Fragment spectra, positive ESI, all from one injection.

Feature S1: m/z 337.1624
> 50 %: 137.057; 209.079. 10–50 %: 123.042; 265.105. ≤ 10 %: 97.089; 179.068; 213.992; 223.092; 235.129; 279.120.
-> Fragments: 279.120 C13H20NaO5+, 265.105 C12H18NaO5+, 209.079 C9H14NaO4+. C16H26NaO6+; most likely C16H26O6 as [M+Na]+. No structure assigned. Estimated probability 0.91. It comes off at 6.0 min.

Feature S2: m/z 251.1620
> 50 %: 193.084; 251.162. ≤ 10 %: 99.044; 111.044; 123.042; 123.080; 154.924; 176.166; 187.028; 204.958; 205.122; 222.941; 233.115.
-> Main product ions: 111.044 C6H7O2+, 99.044 C5H7O2+. The ion is C13H24NaO3+. Estimated probability 0.90. It comes off at 5.8 min.

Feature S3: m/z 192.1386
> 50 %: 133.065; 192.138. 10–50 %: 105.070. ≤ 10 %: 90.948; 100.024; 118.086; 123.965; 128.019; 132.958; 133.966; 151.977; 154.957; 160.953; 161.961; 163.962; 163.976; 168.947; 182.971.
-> Main product ions: 133.065 C9H9O+, 105.070 C8H9+. The ion is C12H18NO+. Estimated probability 0.91. It comes off at 0.7 min.

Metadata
Instrument: Q Exactive
Sample: run type: blank
Title: Coral Organelles
